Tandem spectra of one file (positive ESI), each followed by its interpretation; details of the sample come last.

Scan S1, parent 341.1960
(97.065,1.00) C6H9O+
(123.081,0.64)
(99.044,0.40) C5H7O2+
(109.065,0.35) C7H9O+
(95.086,0.34) C7H11+
(137.097,0.34) C9H13O+
(101.060,0.31) C5H9O2+
(109.101,0.28) C8H13+
(121.101,0.25) C9H13+
(113.060,0.25) C6H9O2+
(115.076,0.25) C6H11O2+
(169.086,0.25) C9H13O3+ (C9H16O3 lost)
(111.081,0.21) C7H11O+
(153.091,0.16) C9H13O2+ (C9H16O4 lost)
(139.076,0.13) C8H11O2+
(107.086,0.12) C8H11+
(111.044,0.12) C6H7O2+
(125.060,0.12) C7H9O2+
(81.070,0.12) C6H9+
(165.091,0.12) C10H13O2+ (C8H16O4 lost)
(135.117,0.11) C10H15+
(85.029,0.11) C4H5O2+
(159.117,0.11) C12H15+ (C6H14O6 lost)
(179.107,0.11) C11H15O2+ (C7H14O4 lost)
(119.086,0.11) C9H11+
(59.050,0.10) C3H7O+
(99.081,0.10) C6H11O+
(199.097,0.10) C10H15O4+ (C8H14O2 lost)
(157.086,0.09) C8H13O3+ (C10H16O3 lost)
(125.097,0.09) C8H13O+
(139.112,0.09) C9H15O+
(57.034,0.09) C3H5O+
(74.097,0.08)
(151.076,0.08) C9H11O2+ (C9H18O4 lost)
(98.068,0.08)
(69.070,0.08) C5H9+
Annotation: Ion formula probably C18H29O6+. Observed at 223 s.

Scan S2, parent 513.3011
(126.022,1.00) C2H8NO3S+
(335.237,0.34)
(478.262,0.34) C26H40NO5S+ (H2O + NH3 lost)
(462.268,0.29)
(353.248,0.28)
(208.064,0.24) C7H14NO4S+
(97.065,0.23) C6H9O+
(337.254,0.22)
(123.081,0.19)
(460.251,0.14) C26H38NO4S+ (2 H2O + NH3 lost)
(227.143,0.14) C16H19O+
(147.117,0.11) C11H15+
(177.128,0.11) C12H17O+
(159.117,0.11) C12H15+
(99.044,0.10) C5H7O2+
(157.101,0.10) C12H13+
(211.149,0.10) C16H19+
(199.149,0.10) C15H19+
(209.133,0.10)
(81.070,0.10) C6H9+
(137.097,0.09) C9H13O+
(145.102,0.09) C11H13+
(480.279,0.09)
(479.268,0.09)
(161.133,0.09) C12H17+
(175.112,0.09) C12H15O+
(107.086,0.08) C8H11+
(121.101,0.08) C9H13+
(295.207,0.07) C13H31N2O3S+
(317.228,0.07) C24H29+ (C2H16N2O6S lost)
(171.117,0.07) C13H15+
(255.211,0.07) C19H27+
(229.159,0.07) C16H21O+
(215.143,0.07) C15H19O+
(461.254,0.07)
(85.065,0.06) C5H9O+
Annotation: Ion C26H45N2O6S+, likely [M+NH4]+ of C26H41NO6S; structure open. Class: Steroids and steroid derivatives. Observed at 221 s.

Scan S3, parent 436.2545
(97.065,1.00) C6H9O+
(99.044,0.60) C5H7O2+
(123.081,0.55)
(113.060,0.53) C6H9O2+
(85.029,0.46) C4H5O2+
(95.086,0.37) C7H11+
(101.060,0.33) C5H9O2+
(111.081,0.33) C7H11O+
(74.097,0.28)
(109.065,0.23) C7H9O+
(99.081,0.23) C6H11O+
(59.050,0.22) C3H7O+
(115.076,0.22) C6H11O2+
(57.034,0.20) C3H5O+
(71.050,0.19) C4H7O+
(137.097,0.18) C9H13O+
(121.101,0.18) C9H13+
(55.055,0.17) C4H7+
(131.071,0.17) C6H11O3+
(127.076,0.16) C7H11O2+
(109.101,0.16) C8H13+
(436.254,0.16) precursor
(123.044,0.15) C7H7O2+
(67.055,0.15) C5H7+
(125.096,0.15) C8H13O+
(73.065,0.14) C4H9O+
(81.070,0.13) C6H9+
(141.091,0.12) C8H13O2+
(69.070,0.12) C5H9+
(107.086,0.12) C8H11+
(125.060,0.12) C7H9O2+
(79.054,0.11) C6H7+
(93.070,0.11) C7H9+
(98.068,0.11)
(95.049,0.10) C6H7O+
(153.091,0.10) C9H13O2+
Annotation: Composition C20H38NO9+; not identified further. Observed at 224 s.

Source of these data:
Organism: Mus musculus
MS platform: Q Exactive
Preparation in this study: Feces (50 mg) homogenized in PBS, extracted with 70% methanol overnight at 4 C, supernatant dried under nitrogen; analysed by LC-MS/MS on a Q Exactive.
Treatment: mono-colonized with Prevotella buccae
Material: feces
Project: Mono-Colonized GF Reporter Mice
